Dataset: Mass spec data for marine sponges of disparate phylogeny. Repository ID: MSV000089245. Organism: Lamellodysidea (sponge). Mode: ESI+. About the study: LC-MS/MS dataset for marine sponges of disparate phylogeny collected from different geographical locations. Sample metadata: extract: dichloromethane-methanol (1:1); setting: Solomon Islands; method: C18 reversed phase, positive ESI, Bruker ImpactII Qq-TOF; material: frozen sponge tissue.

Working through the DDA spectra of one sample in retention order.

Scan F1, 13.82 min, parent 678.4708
strong (>30%): 184.073 [C5H15NO4P+]
medium (5-30%): 185.076 678.471 [precursor]
weak (<5%): 86.097 125.000 353.266
Interpretation: Ion formula C35H69NO9P+; adduct and structure open. Likely class: Glycerophospholipids. Confidence 0.98.

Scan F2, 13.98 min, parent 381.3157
strong (>30%): 363.304 [C27H39+ (loss of H2O)] 381.315 [precursor]
medium (5-30%): 81.071 [C6H9+] 95.085 [C7H11+] 105.070 [C8H9+] 109.101 [C8H13+] 143.085 [C11H11+] 155.085 [C12H11+] 157.101 [C12H13+] 159.117 [C12H15+] 179.085 [C14H11+] 181.100 [C14H13+] 183.116 [C14H15+ (loss of C13H26O)] 194.108 195.116 [C15H15+ (loss of C12H26O)] 196.121 197.132 [C15H17+ (loss of C12H24O)] 201.128 [C14H17O+ (loss of C13H24)] 209.132 [C16H17+ (loss of C11H24O)] 210.136 211.147 [C16H19+ (loss of C11H22O)] 213.128 [C15H17O+ (loss of C12H24)] 215.143 [C15H19O+ (loss of C12H22)] 223.147 [C17H19+ (loss of C10H22O)] 227.143 [C16H19O+ (loss of C11H22)] 235.148 237.163 [C18H21+ (loss of C9H20O)] 241.158 [C17H21O+ (loss of C10H20)] 250.172 [C19H22+•] 251.178 [C19H23+ (loss of C8H18O)] 273.257 [C20H33+ (loss of C7H8O)] 364.308 365.317 379.299 379.336
weak (<5%): 83.086 [C6H11+]
Interpretation: Ion formula probably C27H41O+. Confidence 0.82.

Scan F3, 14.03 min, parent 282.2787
strong (>30%): 282.279 [precursor]
medium (5-30%): 69.071 83.086 [C6H11+ (loss of C12H25NO)] 95.086 [C7H11+ (loss of C11H25NO)] 97.065 [C6H9O+ (loss of C12H27N)] 97.102 [C7H13+ (loss of C11H23NO)] 100.076 [C5H10NO+ (loss of C13H26)] 111.117 [C8H15+ (loss of C10H21NO)] 114.092 [C6H12NO+ (loss of C12H24)] 121.102 [C9H13+ (loss of C9H23NO)] 135.117 [C10H15+ (loss of C8H21NO)] 247.241 [C18H31+ (loss of H2O + NH3)] 265.252 [C18H33O+ (loss of NH3)]
weak (<5%): 79.055 [C6H7+] 81.071 [C6H9+] 86.061 93.071 [C7H9+ (loss of C11H27NO)] 107.086 [C8H11+ (loss of C10H25NO)] 109.101 [C8H13+ (loss of C10H23NO)] 111.081 [C7H11O+ (loss of C11H25N)] 123.117 [C9H15+ (loss of C9H21NO)] 125.096 [C8H13O+ (loss of C10H23N)] 128.107 [C7H14NO+ (loss of C11H22)] 139.111 [C9H15O+ (loss of C9H21N)] 142.123 [C8H16NO+ (loss of C10H20)] 149.132 [C11H17+ (loss of C7H19NO)] 151.148 [C11H19+ (loss of C7H17NO)] 156.138 [C9H18NO+ (loss of C9H18)] 163.148 170.153 [C10H20NO+ (loss of C8H16)] 177.164 184.169 [C11H22NO+ (loss of C7H14)] 198.185 [C12H24NO+ (loss of C6H12)] 212.200 [C13H26NO+ (loss of C5H10)] 248.245 266.257
Interpretation: Ion formula C18H36NO+; adduct and structure open. Likely class: Fatty Acyls. Confidence 1.00.

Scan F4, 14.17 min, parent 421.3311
strong (>30%): 421.331 [precursor]
medium (5-30%): 95.086 [C7H11+] 107.086 [C8H11+] 403.321 [C26H43O3+ (loss of H2O)] 404.325
weak (<5%): 407.330
Interpretation: Ion formula C26H45O4+; adduct and structure open. Confidence 0.90.
Possible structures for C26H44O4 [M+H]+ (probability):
0.12 Surinone C, CCCCCC=CCCCCCCCCCCCCC(=O)C1=C(O)C(O)CCC1=O
0.05 CC(C)=CCC1C(O)C(C(=O)CC(C)C)C(=O)C(CC=C(C)C)(CCC(C)C)C1O
0.83 something else

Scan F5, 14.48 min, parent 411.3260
strong (>30%): 173.095 [C12H13O+] 191.106 [C12H15O2+] 411.325 [precursor]
medium (5-30%): 95.086 [C7H11+] 145.101 [C11H13+] 147.080 [C10H11O+] 174.099 175.111 [C12H15O+] 192.110 213.127 [C15H17O+ (loss of C13H26O)] 393.315 [C28H41O+ (loss of H2O)] 394.319
weak (<5%): 81.070 83.086 97.101 105.070 107.086 109.101 [C8H13+] 119.085 121.101 123.117 137.133 145.065 149.096 155.085 158.073 176.114 187.111 [C13H15O+] 189.090 199.111 201.127 215.143 227.142 229.158 241.158 [C17H21O+ (loss of C11H22O)] 309.221
Interpretation: Ion C28H43O2+, likely [M+H]+ of C28H42O2; structure open. Likely class: Steroids and steroid derivatives. Confidence 0.96.
Possible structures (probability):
0.18 C=C(CCC(C)C1CCC2C3=C(CCC21C)C1(C)CCC(O)CC1=CC3=O)C(C)C as [M+H]+ (in silico)
0.13 Ergosterol peroxide, CC(C)C(C)C=CC(C)C1CCC2C1(C)CCC1C23C=CC2(CC(O)CCC12C)OO3 as [M+H-H2O]+
0.69 something else

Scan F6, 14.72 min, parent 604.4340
strong (>30%): 104.107 [C5H14NO+] 184.073 [C5H15NO4P+] 604.433 [precursor]
medium (5-30%): 86.097 [C5H12N+] 125.000 [C2H6O4P+] 447.383 [C29H51O3+ (loss of C3H12NO4P)]
weak (<5%): 81.070 95.086 105.111 129.055 166.062 185.076 421.366 448.387 449.398 602.417
Interpretation: Lipid: LPC 24:2 (C32H62NO7P, [M+H]+).

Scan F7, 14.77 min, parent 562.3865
strong (>30%): 421.367 [C27H49O3+ (loss of C2H8NO4P)] 560.408 562.387 [precursor]
medium (5-30%): 81.070 [C6H9+] 95.086 [C7H11+] 98.985 [H4O4P+] 109.101 [C8H13+] 129.054 [C6H9O3+] 133.101 [C10H13+] 216.063 [C5H15NO6P+] 347.330 [C24H43O+] 390.373 [C26H48NO+ (loss of C3H9O6P)] 422.370 544.376 [C29H55NO6P+ (loss of H2O)] 545.380
weak (<5%): 83.086 [C6H11+] 91.055 93.070 97.066 97.102 [C7H13+] 105.070 107.086 119.085 [C9H11+] 121.101 [C9H13+] 123.117 135.116 147.116 [C11H15+] 155.010 [C3H8O5P+] 156.042 173.021 [C3H10O6P+] 198.051 329.319 [C24H41+] 388.393 [C27H50N+ (loss of C2H7O7P)] 391.375 423.375 501.335
Interpretation: [M+H]+ of LPE 24:2, C29H56NO7P (rule-based lipid annotation).

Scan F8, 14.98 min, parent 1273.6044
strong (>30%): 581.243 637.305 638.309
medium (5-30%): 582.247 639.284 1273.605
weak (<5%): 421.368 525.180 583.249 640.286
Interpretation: Not annotated.

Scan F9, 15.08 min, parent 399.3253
strong (>30%): 173.096 [C12H13O+] 191.106 [C12H15O2+] 399.325 [precursor]
medium (5-30%): 145.101 [C11H13+] 147.080 [C10H11O+] 174.099 175.111 [C12H15O+] 192.110 213.127 [C15H17O+ (loss of C12H26O)] 381.315 [C27H41O+ (loss of H2O)] 382.318
weak (<5%): 69.071 81.071 [C6H9+] 83.086 95.086 [C7H11+] 105.070 [C8H9+] 109.101 [C8H13+] 117.070 [C9H9+] 123.116 135.081 [C9H11O+] 145.065 [C10H9O+] 149.096 [C10H13O+] 155.085 [C12H11+] 158.072 161.096 [C11H13O+] 176.115 187.111 [C13H15O+] 189.091 199.111 [C14H15O+] 201.127 [C14H17O+ (loss of C13H26O)] 214.132 215.143 [C15H19O+ (loss of C12H24O)] 227.142 [C16H19O+ (loss of C11H24O)] 229.158 [C16H21O+ (loss of C11H22O)] 231.138 241.158 [C17H21O+ (loss of C10H22O)]
Interpretation: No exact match. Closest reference: Ergosterol peroxide, CC(C)C(C)C=CC(C)C1CCC2C1(C)CCC1C23C=CC2(CC(O)CCC12C)OO3 ([M+H-H2O]+ 411.3258), shifted by -12.0000 (-C). That gives C27H43O2+. Treat the relationship as a lead only.

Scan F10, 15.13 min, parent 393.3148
strong (>30%): 375.305 [C28H39+ (loss of H2O)]
medium (5-30%): 81.071 95.086 [C7H11+] 109.101 [C8H13+] 123.117 [C9H15+] 157.101 [C12H13+] 171.117 [C13H15+] 175.111 [C12H15O+] 183.117 [C14H15+] 195.116 [C15H15+ (loss of C13H26O)] 197.133 [C15H17+ (loss of C13H24O)] 207.116 [C16H15+ (loss of C12H26O)] 209.131 [C16H17+ (loss of C12H24O)] 211.148 [C16H19+ (loss of C12H22O)] 221.132 [C17H17+ (loss of C11H24O)] 223.147 [C17H19+ (loss of C11H22O)] 235.147 [C18H19+ (loss of C10H22O)] 249.162 [C19H21+ (loss of C9H20O)] 250.170 251.179 [C19H23+ (loss of C9H18O)] 376.308 377.316 393.314 [precursor]
Interpretation: Ion formula probably C28H41O+. Confidence 0.78.

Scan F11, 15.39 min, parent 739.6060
strong (>30%): 381.297 [C21H42NaO4+]
medium (5-30%): 184.073 [C9H12O4+•] 382.301
weak (<5%): 383.305
Interpretation: Ion formula C42H84NaO8+; adduct and structure open. Confidence 0.96.

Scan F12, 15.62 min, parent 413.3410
strong (>30%): 173.096 [C12H13O+] 191.106 [C12H15O2+] 413.341 [precursor]
medium (5-30%): 81.070 [C6H9+] 95.086 [C7H11+] 109.101 [C8H13+] 145.101 [C11H13+] 174.099 175.111 [C12H15O+] 187.111 [C13H15O+] 192.110 213.126 [C15H17O+] 241.157 [C17H21O+ (loss of C11H24O)] 363.304 [C27H39+ (loss of CH6O2)] 395.330 [C28H43O+ (loss of H2O)] 396.334
weak (<5%): 83.086 97.101 105.070 107.086 [C8H11+] 119.086 121.101 123.117 147.080 [C10H11O+] 149.095 157.100 158.072 161.095 176.115 199.111 201.126 [C14H17O+] 215.143 [C15H19O+ (loss of C13H26O)] 227.142 [C16H19O+ (loss of C12H26O)] 397.310 411.289 411.323
Interpretation: Ion C28H45O2+, likely [M+H]+ of C28H44O2; structure open. Likely class: Steroids and steroid derivatives. Confidence 0.96.
Possible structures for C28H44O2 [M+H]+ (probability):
0.20 CC(C)C(C)CCC(C)C1CCC2C3=C(CCC21C)C1(C)CCC(O)CC1=CC3=O (in silico)
0.80 something else

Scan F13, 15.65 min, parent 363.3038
strong (>30%): 363.304 [precursor]
medium (5-30%): 157.101 [C12H13+] 183.116 [C14H15+ (loss of C13H24)] 195.116 [C15H15+ (loss of C12H24)] 209.132 [C16H17+ (loss of C11H22)] 211.147 [C16H19+ (loss of C11H20)] 223.148 [C17H19+ (loss of C10H20)] 250.171 [C19H22+•]
weak (<5%): 95.086 [C7H11+] 107.085 [C8H11+] 142.078 [C11H10+•] 155.085 [C12H11+] 158.105 169.100 [C13H13+ (loss of C14H26)] 171.117 [C13H15+ (loss of C14H24)] 179.086 [C14H11+ (loss of C13H28)] 181.101 [C14H13+ (loss of C13H26)] 182.107 194.108 [C15H14+•] 196.122 197.132 [C15H17+ (loss of C12H22)] 208.124 [C16H16+•] 210.138 221.132 [C17H17+ (loss of C10H22)] 224.152 235.148 [C18H19+ (loss of C9H20)] 236.153 237.165 [C18H21+ (loss of C9H18)] 251.178 [C19H23+ (loss of C8H16)] 252.182 361.287
Interpretation: Ion formula C27H39+; adduct and structure open. Confidence 0.91.

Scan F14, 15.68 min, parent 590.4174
strong (>30%): 590.417 [precursor]
medium (5-30%): 104.107 [C5H14NO+] 129.054 [C6H9O3+] 184.073 [C5H15NO4P+] 435.382 [C28H51O3+ (loss of C3H10NO4P)] 436.386 449.398 [C29H53O3+ (loss of C2H8NO4P)] 572.406 [C31H59NO6P+ (loss of H2O)]
weak (<5%): 76.076 [C3H10NO+] 79.055 [C6H7+] 81.070 [C6H9+] 83.086 [C6H11+] 86.097 [C5H12N+] 91.054 [C7H7+] 93.070 [C7H9+] 95.086 [C7H11+] 97.065 [C6H9O+] 97.101 [C7H13+] 105.110 107.086 [C8H11+] 109.101 [C8H13+] 119.085 [C9H11+] 121.101 [C9H13+] 123.117 [C9H15+] 125.000 [C2H6O4P+] 133.101 [C10H13+] 135.116 [C10H15+] 147.116 [C11H15+] 156.042 [C3H11NO4P+] 166.062 [C5H13NO3P+] 230.078 [C6H17NO6P+] 343.337 [C25H43+] 418.404 [C28H52NO+ (loss of C3H9O6P)] 437.390 450.402 573.410
Interpretation: Ion formula C31H61NO7P+; adduct and structure open. Likely class: Glycerophospholipids. Confidence 0.99.

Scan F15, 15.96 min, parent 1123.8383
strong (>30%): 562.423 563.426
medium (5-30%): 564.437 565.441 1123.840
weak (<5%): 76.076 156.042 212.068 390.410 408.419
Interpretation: No annotation.

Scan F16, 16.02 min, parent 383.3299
strong (>30%): 365.319 [C27H41+ (loss of H2O)] 383.330 [precursor]
medium (5-30%): 81.070 [C6H9+] 83.086 [C6H11+] 95.086 [C7H11+] 143.085 [C11H11+] 145.101 [C11H13+] 155.085 [C12H11+] 157.101 [C12H13+] 159.116 [C12H15+] 169.100 [C13H13+] 171.116 [C13H15+] 183.116 [C14H15+] 185.132 [C14H17+ (loss of C13H26O)] 197.131 [C15H17+ (loss of C12H26O)] 199.147 [C15H19+ (loss of C12H24O)] 211.147 [C16H19+ (loss of C11H24O)] 213.163 [C16H21+ (loss of C11H22O)] 225.163 [C17H21+ (loss of C10H22O)] 239.179 [C18H23+ (loss of C9H20O)] 253.194 [C19H25+ (loss of C8H18O)] 366.323
weak (<5%): 97.101 [C7H13+] 105.070 [C8H9+] 107.085 [C8H11+] 109.101 [C8H13+] 129.069 [C10H9+] 131.085 [C10H11+] 133.100 [C10H13+] 147.116 [C11H15+] 173.132 [C13H17+] 175.111 [C12H15O+] 198.137 212.152 323.273 [C24H35+ (loss of C3H8O)] 363.303
Interpretation: Ion formula C27H43O+; adduct and structure open. Confidence 1.00.

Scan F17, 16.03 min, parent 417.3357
strong (>30%): 417.336 [precursor]
medium (5-30%): 81.070 [C6H9+] 93.070 [C7H9+] 95.086 [C7H11+] 105.070 [C8H9+] 107.086 [C8H11+] 109.101 [C8H13+] 119.085 [C9H11+] 121.101 [C9H13+] 145.101 [C11H13+] 161.095 [C11H13O+] 173.095 [C12H13O+] 175.111 [C12H15O+] 191.106 [C12H15O2+] 381.315 [C27H41O+ (loss of 2 H2O)] 382.318 399.325 [C27H43O2+ (loss of H2O)] 400.329
weak (<5%): 83.086 [C6H11+] 91.054 121.064 [C8H9O+] 123.117 [C9H15+] 131.085 [C10H11+] 133.100 [C10H13+] 135.081 [C9H11O+] 135.117 [C10H15+] 137.096 [C9H13O+] 147.116 [C11H15+] 149.095 [C10H13O+] 151.110 157.100 [C12H13+] 159.116 [C12H15+] 161.133 [C12H17+] 187.111 [C13H15O+] 219.210 357.315
Interpretation: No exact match. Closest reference: cholestan-6-oxo-3,5-diol (LMST01010126), CC(C)CCCC(C)C1CCC2C3CC(=O)C4(O)CC(O)CCC4(C)C3CCC12C ([M+H-H2O]+ 401.3414), shifted by +15.9949 (+O). Ion formula C27H45O3+. The link is tentative.

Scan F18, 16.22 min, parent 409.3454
strong (>30%): 391.335 [C29H43+ (loss of H2O)] 409.346 [precursor]
medium (5-30%): 81.070 [C6H9+] 95.086 [C7H11+] 97.101 [C7H13+] 107.085 [C8H11+] 109.101 [C8H13+] 123.116 [C9H15+] 137.132 [C10H17+] 143.085 [C11H11+] 145.101 [C11H13+] 155.085 [C12H11+] 157.100 [C12H13+] 159.116 [C12H15+] 169.101 [C13H13+] 171.116 [C13H15+] 183.116 [C14H15+] 185.132 [C14H17+] 195.116 [C15H15+] 197.132 [C15H17+] 199.147 [C15H19+] 209.132 [C16H17+] 211.147 [C16H19+ (loss of C13H26O)] 213.163 [C16H21+ (loss of C13H24O)] 223.147 [C17H19+ (loss of C12H26O)] 225.163 [C17H21+ (loss of C12H24O)] 237.163 [C18H21+ (loss of C11H24O)] 239.179 [C18H23+ (loss of C11H22O)] 251.179 [C19H23+ (loss of C10H22O)] 253.194 [C19H25+ (loss of C10H20O)] 271.205 [C19H27O+ (loss of C10H18)] 279.210 [C21H27+ (loss of C8H18O)] 293.226 [C22H29+ (loss of C7H16O)] 311.236 [C22H31O+ (loss of C7H14)] 389.320 392.338
Interpretation: Ion formula probably C29H45O+. Likely class: Steroids and steroid derivatives. Confidence 0.81.
